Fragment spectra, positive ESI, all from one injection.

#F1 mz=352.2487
    119.086: 0.396 [C9H11+]
    129.091: 1.000 [C7H13O2+]
    145.102: 0.396 [C11H13+]
    149.096: 0.600 [C10H13O+]
    187.133: 0.355 [C10H19O3+]
    299.201: 0.381 [C20H27O2+ (2 H2O + NH3 lost)]
    303.159: 0.457
    317.175: 0.429
    317.211: 0.492 [C20H29O3+ (H2O + NH3 lost)]
    335.185: 0.823
Annotation: Ion C20H34NO4+, likely [M+NH4]+ of C20H30O4; structure open. Elutes at 563 s.

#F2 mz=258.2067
    81.070: 0.087 [C6H9+]
    95.086: 0.077 [C7H11+]
    107.086: 0.079 [C8H11+]
    163.148: 0.196 [C12H19+ (C2H9NO3 lost)]
    173.133: 0.075 [C13H17+ (CH11NO3 lost)]
    180.175: 0.226 [C12H22N+ (C2H6O3 lost)]
    181.159: 0.098 [C12H21O+ (C2H7NO2 lost)]
    208.170: 0.112 [C13H22NO+ (CH6O2 lost)]
    223.170: 0.081 [C14H23O2+ (H2O + NH3 lost)]
    226.180: 1.000 [C13H24NO2+ (CH4O lost)]
Annotation: Ion formula C14H28NO3+; adduct and structure open. Class: Fatty Acyls. Elutes at 541 s.

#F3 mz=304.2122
    113.060: 0.047 [C6H9O2+]
    153.128: 0.283 [C10H17O+]
    159.117: 0.046 [C12H15+]
    163.112: 0.045 [C11H15O+]
    177.128: 0.142 [C12H17O+]
    187.112: 0.065 [C13H15O+]
    205.123: 0.270 [C13H17O2+ (C2H13NO3 lost)]
    223.133: 0.420 [C13H19O3+ (C2H11NO2 lost)]
    241.144: 1.000 [C13H21O4+ (C2H9NO lost)]
    255.159: 0.381 [C14H23O4+ (CH7NO lost)]
Annotation: Ion C15H30NO5+, likely [M+NH4]+ of C15H26O5; structure open. Elutes at 564 s.

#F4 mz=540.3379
    81.034: 0.169 [C5H5O+]
    85.029: 0.231 [C4H5O2+]
    95.086: 0.238 [C7H11+]
    104.107: 0.174
    109.029: 0.810 [C6H5O2+]
    127.039: 1.000 [C6H7O3+]
    187.060: 0.200 [C8H11O5+]
    197.190: 0.313 [C13H25O+]
    383.243: 0.381
    401.254: 0.246
Annotation: Ion C25H50NO11+, likely [M+NH4]+ of C25H46O11; structure open. Class: Saccharolipids. Elutes at 584 s.

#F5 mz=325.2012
    141.128: 0.435 [C9H17O+]
    155.107: 0.814 [C9H15O2+]
    209.117: 0.878 [C12H17O3+]
    223.133: 0.301 [C13H19O3+]
    223.206: 0.318 [C15H27O+]
    237.112: 0.614 [C13H17O4+ (C5H12O lost)]
    265.180: 0.406 [C16H25O3+ (C2H4O2 lost)]
    279.196: 1.000 [C17H27O3+ (CH2O2 lost)]
    293.175: 0.390 [C17H25O4+ (CH4O lost)]
    307.191: 0.324 [C18H27O4+ (H2O lost)]
Annotation: Ion formula C18H29O5+; adduct and structure open. Elutes at 581 s.

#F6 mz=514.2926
    86.097: 0.227 [C5H12N+]
    104.107: 0.908 [C5H14NO+]
    125.000: 0.099 [C2H6O4P+]
    184.074: 1.000 [C5H15NO4P+]
    496.283: 0.082 [C26H43NO6P+ (H2O lost)]
    514.293: 0.136 [precursor]
Annotation: [M+H]+ of LPC 18:5, C26H44NO7P (rule-based lipid annotation). Elutes at 552 s.

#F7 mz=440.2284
    119.086: 0.490 [C9H11+]
    285.149: 0.585
    313.144: 0.780 [C19H21O4+]
    327.159: 0.506 [C20H23O4+]
    345.170: 0.914 [C20H25O5+ (C2H9NO3 lost)]
    363.180: 0.503 [C20H27O6+ (C2H7NO2 lost)]
    373.163: 0.676
    391.175: 1.000 [C21H27O7+ (CH7NO lost)]
    405.186: 0.683
    423.201: 0.583 [C22H31O8+ (NH3 lost)]
Annotation: Ion C22H34NO8+, likely [M+NH4]+ of C22H30O8; structure open. Elutes at 523 s.

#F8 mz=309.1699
    207.102: 0.150 [C12H15O3+]
    263.164: 1.000 [C16H23O3+ (CH2O2 lost)]
    291.159: 0.980 [C17H23O4+ (H2O lost)]
    309.170: 0.121 [precursor]
Annotation: Ion C17H25O5+, likely [M+H]+ of C17H24O5; structure open. Elutes at 552 s.

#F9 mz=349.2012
    107.086: 0.364 [C8H11+]
    119.086: 0.332 [C9H11+]
    145.101: 0.355 [C11H13+]
    171.117: 0.344 [C13H15+]
    229.123: 0.323 [C15H17O2+]
    231.138: 0.422 [C15H19O2+]
    257.154: 0.450 [C17H21O2+ (C3H8O3 lost)]
    285.185: 0.346 [C19H25O2+ (CH2O2 + H2O lost)]
    331.190: 0.722 [C20H27O4+ (H2O lost)]
    349.201: 1.000 [precursor]
Annotation: Ion formula C20H29O5+; adduct and structure open. Elutes at 527 s.

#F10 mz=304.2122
    81.070: 0.153 [C6H9+]
    125.060: 0.152 [C7H9O2+]
    135.117: 0.149 [C10H15+]
    159.117: 0.392 [C12H15+]
    177.128: 0.942 [C12H17O+]
    205.123: 0.183 [C13H17O2+ (C2H13NO3 lost)]
    209.154: 1.000 [C13H21O2+ (C2H9NO3 lost)]
    223.132: 0.158 [C13H19O3+ (C2H11NO2 lost)]
    237.149: 0.127 [C14H21O3+ (CH9NO2 lost)]
    255.159: 0.289 [C14H23O4+ (CH7NO lost)]
Annotation: Ion formula C15H30NO5+; adduct and structure open. Elutes at 551 s.

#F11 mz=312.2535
    81.070: 0.092 [C6H9+]
    129.128: 0.156 [C8H17O+]
    149.024: 0.106
    165.128: 0.264 [C11H17O+]
    221.118: 0.118
    239.092: 0.201
    277.182: 0.085
    277.216: 1.000 [C18H29O2+ (H2O + NH3 lost)]
    294.243: 0.372 [C18H32NO2+ (H2O lost)]
    295.227: 0.549 [C18H31O3+ (NH3 lost)]
Annotation: Ion formula C18H34NO3+; adduct and structure open. Elutes at 567 s.

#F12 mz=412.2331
    95.086: 0.451 [C7H11+]
    271.228: 1.000 [C16H31O3+]
    285.149: 0.534 [C18H21O3+]
    299.164: 0.480 [C19H23O3+]
    317.175: 0.780 [C19H25O4+ (C2H9NO3 lost)]
    335.186: 0.542 [C19H27O5+ (C2H7NO2 lost)]
    345.170: 0.761 [C20H25O5+ (CH9NO2 lost)]
    363.143: 0.527
    363.181: 0.887 [C20H27O6+ (CH7NO lost)]
    377.196: 0.853 [C21H29O6+ (H2O + NH3 lost)]
Annotation: Ion C21H34NO7+, likely [M+NH4]+ of C21H30O7; structure open. Elutes at 527 s.

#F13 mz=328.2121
    149.096: 0.396 [C10H13O+]
    191.107: 0.145
    201.164: 0.230 [C15H21+]
    219.102: 0.131
    229.159: 0.638 [C16H21O+ (CH9NO4 lost)]
    247.170: 0.374 [C16H23O2+ (CH7NO3 lost)]
    257.154: 0.282 [C17H21O2+ (H9NO3 lost)]
    275.164: 1.000 [C17H23O3+ (2 H2O + NH3 lost)]
    293.175: 0.697 [C17H25O4+ (H2O + NH3 lost)]
    311.186: 0.340 [C17H27O5+ (NH3 lost)]
Annotation: Ion C17H30NO5+, likely [M+NH4]+ of C17H26O5; structure open. Elutes at 537 s.

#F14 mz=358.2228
    87.044: 0.144 [C4H7O2+]
    115.039: 1.000 [C5H7O3+]
    149.096: 0.460 [C10H13O+]
    153.091: 0.361 [C9H13O2+]
    207.102: 0.160
    263.165: 0.129 [C16H23O3+ (C2H9NO3 lost)]
    267.123: 0.138
    291.159: 0.128 [C17H23O4+ (CH9NO2 lost)]
    295.191: 0.227 [C17H27O4+ (CH5NO2 lost)]
    309.170: 0.200 [C17H25O5+ (CH7NO lost)]
Annotation: Ion C18H32NO6+, likely [M+NH4]+ of C18H28O6; structure open. Elutes at 581 s.

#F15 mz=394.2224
    299.164: 0.615 [C19H23O3+ (C2H9NO3 lost)]
    313.180: 0.397 [C20H25O3+ (CH7NO3 lost)]
    317.175: 0.328 [C19H25O4+ (C2H7NO2 lost)]
    327.159: 0.659 [C20H23O4+ (CH9NO2 lost)]
    331.191: 0.641 [C20H27O4+ (CH5NO2 lost)]
    345.170: 0.743 [C20H25O5+ (CH7NO lost)]
    359.148: 0.331
    359.185: 1.000 [C21H27O5+ (H2O + NH3 lost)]
    377.158: 0.527
    377.197: 0.971 [C21H29O6+ (NH3 lost)]
Annotation: Ion C21H32NO6+, likely [M+NH4]+ of C21H28O6; structure open. Elutes at 517 s.

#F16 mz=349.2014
    95.086: 0.208 [C7H11+]
    97.065: 0.310 [C6H9O+]
    113.096: 0.515 [C7H13O+]
    155.107: 1.000 [C9H15O2+]
    229.123: 0.184 [C15H17O2+]
    271.169: 0.192 [C18H23O2+ (C2H6O3 lost)]
    285.185: 0.200 [C19H25O2+ (CH2O2 + H2O lost)]
    313.180: 0.262 [C20H25O3+ (2 H2O lost)]
    331.191: 0.436 [C20H27O4+ (H2O lost)]
    349.201: 0.271 [precursor]
Annotation: Ion formula C20H29O5+; adduct and structure open. Elutes at 521 s.

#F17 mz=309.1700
    161.096: 0.036 [C11H13O+]
    191.107: 0.034 [C12H15O2+]
    207.102: 0.066 [C12H15O3+]
    225.112: 0.035 [C12H17O4+ (C5H8O lost)]
    231.138: 0.049 [C15H19O2+ (C2H6O3 lost)]
    235.097: 0.037 [C13H15O4+ (C4H10O lost)]
    245.154: 0.105 [C16H21O2+ (CH2O2 + H2O lost)]
    249.112: 0.123 [C14H17O4+ (C3H8O lost)]
    291.159: 0.815 [C17H23O4+ (H2O lost)]
    309.170: 1.000 [precursor]
Annotation: Ion C17H25O5+, likely [M+H]+ of C17H24O5; structure open. Elutes at 543 s.

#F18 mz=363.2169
    101.060: 0.098 [C5H9O2+]
    129.055: 0.523 [C6H9O3+]
    159.117: 0.098 [C12H15+]
    215.107: 0.105 [C14H15O2+]
    271.170: 0.086 [C18H23O2+ (C3H8O3 lost)]
    275.128: 0.100 [C16H19O4+ (C5H12O lost)]
    289.144: 0.071 [C17H21O4+ (C4H10O lost)]
    331.190: 0.206 [C20H27O4+ (CH4O lost)]
    345.207: 0.092 [C21H29O4+ (H2O lost)]
    363.217: 1.000 [precursor]
Annotation: Ion C21H31O5+, likely [M+H]+ of C21H30O5; structure open. Elutes at 541 s.

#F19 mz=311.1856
    129.055: 0.166 [C6H9O3+]
    173.096: 0.149
    201.091: 0.194
    209.117: 0.176 [C12H17O3+]
    219.102: 0.168
    233.154: 0.204 [C15H21O2+ (C2H6O3 lost)]
    247.170: 0.169 [C16H23O2+ (CH2O2 + H2O lost)]
    275.164: 1.000 [C17H23O3+ (2 H2O lost)]
    293.175: 0.283 [C17H25O4+ (H2O lost)]
    311.188: 0.170 [precursor]
Annotation: Ion formula C17H27O5+; adduct and structure open. Elutes at 525 s.

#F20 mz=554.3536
    81.034: 0.297 [C5H5O+]
    95.086: 0.323 [C7H11+]
    109.029: 0.855 [C6H5O2+]
    109.101: 0.286 [C8H13+]
    127.039: 1.000 [C6H7O3+]
    183.175: 0.341 [C12H23O+]
    215.092: 0.325 [C10H15O5+]
    327.217: 0.252
    397.259: 0.280
    415.269: 0.269
Annotation: Ion C26H52NO11+, likely [M+NH4]+ of C26H48O11; structure open. Class: Saccharolipids. Elutes at 590 s.

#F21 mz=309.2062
    115.039: 1.000 [C5H7O3+]
    133.101: 0.276 [C10H13+]
    137.060: 0.299 [C8H9O2+]
    165.055: 0.386 [C9H9O3+]
    175.112: 0.251 [C12H15O+]
    179.107: 0.265 [C11H15O2+]
    193.122: 0.859 [C12H17O2+]
    221.117: 0.612 [C13H17O3+ (C5H12O lost)]
    253.144: 0.312 [C14H21O4+ (C4H8 lost)]
    281.211: 0.611 [C17H29O3+ (CO lost)]
Annotation: Ion formula C18H29O4+; adduct and structure open. Elutes at 587 s.

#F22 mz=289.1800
    145.101: 0.218 [C11H13+]
    147.117: 0.252 [C11H15+]
    161.133: 0.469 [C12H17+]
    171.117: 0.386 [C13H15+]
    189.128: 0.644 [C13H17O+]
    207.138: 0.961 [C13H19O2+ (C5H6O lost)]
    229.123: 0.297 [C15H17O2+ (C3H8O lost)]
    239.164: 0.465 [C14H23O3+ (C4H2 lost)]
    271.170: 0.560 [C18H23O2+ (H2O lost)]
    289.180: 1.000 [precursor]
Annotation: Ion formula C18H25O3+; adduct and structure open. Elutes at 534 s.

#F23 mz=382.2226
    116.071: 0.467
    189.127: 0.338 [C13H17O+]
    217.123: 0.595 [C14H17O2+]
    287.164: 0.446 [C18H23O3+ (C2H9NO3 lost)]
    315.159: 0.362 [C19H23O4+ (CH9NO2 lost)]
    319.190: 0.329 [C19H27O4+ (CH5NO2 lost)]
    333.170: 0.546 [C19H25O5+ (CH7NO lost)]
    347.186: 0.748 [C20H27O5+ (H2O + NH3 lost)]
    350.197: 1.000 [C19H28NO5+ (CH4O lost)]
    365.196: 0.472 [C20H29O6+ (NH3 lost)]
Annotation: Ion formula C20H32NO6+; adduct and structure open. Elutes at 526 s.

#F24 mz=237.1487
    119.086: 0.150 [C9H11+]
    131.086: 0.203 [C10H11+]
    159.117: 0.825 [C12H15+ (C2H6O3 lost)]
    161.133: 0.878 [C12H17+ (C2H4O3 lost)]
    177.127: 0.151 [C12H17O+ (C2H4O2 lost)]
    187.112: 0.186 [C13H15O+ (CH6O2 lost)]
    191.143: 0.207 [C13H19O+ (CH2O2 lost)]
    205.122: 0.951 [C13H17O2+ (CH4O lost)]
    219.138: 1.000 [C14H19O2+ (H2O lost)]
    237.148: 0.149 [precursor]
Annotation: Ion C14H21O3+, likely [M+H]+ of C14H20O3; structure open. Elutes at 567 s.

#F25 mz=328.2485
    81.070: 0.044
    95.086: 0.050
    99.080: 0.045
    123.080: 0.047 [C8H11O+]
    140.107: 0.286 [C8H14NO+]
    141.091: 0.044
    158.118: 1.000 [C8H16NO2+]
    176.128: 0.430 [C8H18NO3+]
    310.238: 0.116 [C18H32NO3+ (H2O lost)]
    328.248: 0.297 [precursor]
Annotation: C18H33NO4, [M+H]+: CC(C)CC1NC(=O)CCCCCCCC(C)OC(=O)CC1O or an isomer (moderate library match). Elutes at 526 s.

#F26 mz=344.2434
    115.039: 0.653 [C5H7O3+]
    165.055: 0.189 [C9H9O3+]
    179.107: 0.180 [C11H15O2+]
    193.123: 0.675
    221.118: 0.517
    249.185: 0.200 [C16H25O2+ (C2H9NO3 lost)]
    253.144: 0.695
    281.212: 1.000 [C17H29O3+ (CH5NO2 lost)]
    309.170: 0.286
    309.206: 0.636 [C18H29O4+ (H2O + NH3 lost)]
Annotation: Ion C18H34NO5+, likely [M+NH4]+ of C18H30O5; structure open. Elutes at 589 s.

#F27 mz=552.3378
    81.034: 0.260 [C5H5O+]
    95.086: 0.387 [C7H11+]
    109.029: 0.922 [C6H5O2+]
    109.101: 0.359 [C8H13+]
    121.101: 0.238 [C9H13+]
    127.039: 1.000 [C6H7O3+]
    187.060: 0.212 [C8H11O5+]
    209.190: 0.414 [C14H25O+]
    395.243: 0.377
    413.254: 0.203
Annotation: Ion C26H50NO11+, likely [M+NH4]+ of C26H46O11; structure open. Class: Saccharolipids. Elutes at 580 s.

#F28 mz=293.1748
    149.096: 0.542 [C10H13O+]
    159.117: 0.250 [C12H15+]
    201.164: 0.401 [C15H21+ (C2H4O4 lost)]
    215.143: 0.272 [C15H19O+ (C2H6O3 lost)]
    229.159: 0.790 [C16H21O+ (CH2O2 + H2O lost)]
    233.153: 0.274 [C15H21O2+ (C2H4O2 lost)]
    247.170: 0.567 [C16H23O2+ (CH2O2 lost)]
    257.154: 0.318 [C17H21O2+ (2 H2O lost)]
    275.165: 1.000 [C17H23O3+ (H2O lost)]
    293.175: 0.736 [precursor]
Annotation: Ion formula C17H25O4+; adduct and structure open. Elutes at 538 s.

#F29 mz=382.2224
    171.138: 1.000 [C10H19O2+]
    187.148: 0.068 [C14H19+]
    243.175: 0.107 [C17H23O+]
    287.165: 0.119 [C18H23O3+ (C2H9NO3 lost)]
    305.176: 0.071 [C18H25O4+ (C2H7NO2 lost)]
    315.159: 0.096 [C19H23O4+ (CH9NO2 lost)]
    319.191: 0.065 [C19H27O4+ (CH5NO2 lost)]
    333.171: 0.169 [C19H25O5+ (CH7NO lost)]
    347.186: 0.121 [C20H27O5+ (H2O + NH3 lost)]
    365.196: 0.085 [C20H29O6+ (NH3 lost)]
Annotation: Ion C20H32NO6+, likely [M+NH4]+ of C20H28O6; structure open. Elutes at 542 s.

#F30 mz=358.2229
    165.091: 0.806 [C10H13O2+]
    179.107: 0.266 [C11H15O2+]
    183.065: 0.129 [C9H11O4+]
    207.102: 0.731
    225.112: 1.000 [C12H17O4+]
    239.128: 0.127 [C13H19O4+]
    291.159: 0.183 [C17H23O4+ (CH9NO2 lost)]
    309.170: 0.604 [C17H25O5+ (CH7NO lost)]
    323.186: 0.199 [C18H27O5+ (H2O + NH3 lost)]
    341.197: 0.108 [C18H29O6+ (NH3 lost)]
Annotation: Ion C18H32NO6+, likely [M+NH4]+ of C18H28O6; structure open. Elutes at 556 s.

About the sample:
Source given for the study: Ocean Environmental Samples
Acquired on: Q Exactive
Method: Q Exactive LC-MS
Title: 220420 PlumesBlooms EnvMetabOrbi
